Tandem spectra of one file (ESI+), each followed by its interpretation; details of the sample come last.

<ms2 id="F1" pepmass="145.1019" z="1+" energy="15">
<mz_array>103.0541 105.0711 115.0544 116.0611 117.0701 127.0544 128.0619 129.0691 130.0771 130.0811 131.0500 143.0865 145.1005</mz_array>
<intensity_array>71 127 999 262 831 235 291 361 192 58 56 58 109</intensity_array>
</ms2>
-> Composition C11H13+; not identified further. (p = 0.98). Retention 378 s.
Annotated peaks: 145.1005 = C11H13+ (precursor) | 129.0691 = C10H9+ | 117.0701 = C9H9+ | 115.0544 = C9H7+ | 105.0711 = C8H9+ | 103.0541 = C8H7+

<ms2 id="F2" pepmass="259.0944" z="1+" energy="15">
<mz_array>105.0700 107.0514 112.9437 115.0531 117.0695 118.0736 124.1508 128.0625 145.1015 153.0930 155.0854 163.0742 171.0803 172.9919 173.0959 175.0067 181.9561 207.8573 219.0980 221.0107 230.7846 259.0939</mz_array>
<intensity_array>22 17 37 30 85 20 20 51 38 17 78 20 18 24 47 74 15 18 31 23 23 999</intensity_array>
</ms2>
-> Composition C13H16NaO4+; not identified further. This ion alone may not settle the call. (p = 0.94). Retention 376 s.
Annotated peaks: 259.0939 = C13H16NaO4+ (precursor) | 173.0959 = C12H13O+ | 171.0803 = C12H11O+ | 155.0854 = C12H11+ | 145.1015 = C11H13+ | 117.0695 = C9H9+ | 105.0700 = C8H9+

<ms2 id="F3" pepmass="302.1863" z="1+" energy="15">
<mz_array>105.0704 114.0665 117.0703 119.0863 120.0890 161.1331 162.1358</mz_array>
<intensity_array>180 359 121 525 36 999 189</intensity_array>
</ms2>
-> Ion C17H24N3O2+, likely [M+H]+ of C17H23N3O2; structure open. (p = 0.99). Retention 482 s.
Annotated peaks: 161.1331 = C12H17+ | 119.0863 = C9H11+ | 117.0703 = C9H9+ | 114.0665 = C4H8N3O+ | 105.0704 = C8H9+
Possible structures for C17H23N3O2 [M+H]+ (probability): CC(C)Cc1ccc(C(C)C(=O)NC2=NC(=O)CN2C)cc1 28% | CC(C)Cc1ccc(C(C)C(=O)N(C)Cc2ncon2)cc1 5% | other 67%

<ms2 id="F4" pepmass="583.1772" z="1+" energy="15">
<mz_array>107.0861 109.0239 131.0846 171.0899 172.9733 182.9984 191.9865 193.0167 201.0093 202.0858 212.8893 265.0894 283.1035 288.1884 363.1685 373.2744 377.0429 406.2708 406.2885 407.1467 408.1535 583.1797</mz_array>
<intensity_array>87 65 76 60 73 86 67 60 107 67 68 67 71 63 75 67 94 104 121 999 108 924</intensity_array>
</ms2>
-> Ion C25H36KO13+, likely [M+K]+ of C25H36O13; structure open. This ion alone may not settle the call. (p = 0.92). Retention 398 s.
Annotated peaks: 583.1797 = C25H36KO13+ (precursor) | 407.1467 = C19H28KO7+ | 363.1685 = C16H27O9+ | 283.1035 = C10H19O9+ | 131.0846 = C10H11+ | 107.0861 = C8H11+

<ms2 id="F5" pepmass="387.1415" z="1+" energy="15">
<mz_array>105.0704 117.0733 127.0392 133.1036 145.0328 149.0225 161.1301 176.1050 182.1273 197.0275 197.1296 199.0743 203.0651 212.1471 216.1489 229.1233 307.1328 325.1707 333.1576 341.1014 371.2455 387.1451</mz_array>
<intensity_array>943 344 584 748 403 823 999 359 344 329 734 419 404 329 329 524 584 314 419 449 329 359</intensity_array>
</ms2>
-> Composition C19H24NaO7+; not identified further. This ion alone may not settle the call. (p = 0.95). Retention 427 s.
Annotated peaks: 387.1451 = C19H24NaO7+ (precursor) | 341.1014 = C17H18NaO6+ | 307.1328 = C18H20NaO3+ | 229.1233 = C15H17O2+ | 149.0225 = C8H5O3+ | 127.0392 = C6H7O3+ | 105.0704 = C8H9+

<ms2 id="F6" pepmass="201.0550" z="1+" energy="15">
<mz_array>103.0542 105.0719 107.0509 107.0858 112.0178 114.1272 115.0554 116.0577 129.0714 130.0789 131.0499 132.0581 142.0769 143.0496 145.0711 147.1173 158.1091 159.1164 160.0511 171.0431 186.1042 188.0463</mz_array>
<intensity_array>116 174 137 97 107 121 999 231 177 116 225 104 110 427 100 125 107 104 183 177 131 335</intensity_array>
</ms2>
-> Composition C12H9O3+; not identified further. Possibly formed in the source. (p = 0.93). Retention 383 s.
Annotated peaks: 171.0431 = C11H7O2+ | 143.0496 = C10H7O+ | 131.0499 = C9H7O+ | 129.0714 = C10H9+ | 115.0554 = C9H7+ | 103.0542 = C8H7+

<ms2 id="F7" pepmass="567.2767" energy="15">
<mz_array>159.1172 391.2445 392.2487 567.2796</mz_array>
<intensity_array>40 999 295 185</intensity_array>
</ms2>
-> No confident match or formula. Retention 331 s.

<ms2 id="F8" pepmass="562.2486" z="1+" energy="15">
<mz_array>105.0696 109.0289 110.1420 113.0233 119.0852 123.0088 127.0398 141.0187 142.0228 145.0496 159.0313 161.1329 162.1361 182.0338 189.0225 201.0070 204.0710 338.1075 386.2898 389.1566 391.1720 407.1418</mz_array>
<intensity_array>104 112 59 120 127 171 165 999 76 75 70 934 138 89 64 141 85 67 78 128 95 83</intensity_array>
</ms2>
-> Ion C25H40NO13+, likely [M+NH4]+ of C25H36O13; structure open. (p = 0.96). Retention 397 s.
Annotated peaks: 338.1075 = C12H20NO10+ | 161.1329 = C12H17+ | 145.0496 = C6H9O4+ | 141.0187 = C6H5O4+ | 127.0398 = C6H7O3+ | 119.0852 = C9H11+ | 113.0233 = C5H5O3+ | 109.0289 = C6H5O2+ | 105.0696 = C8H9+

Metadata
Instrument: Waters SYNAPT G2-S
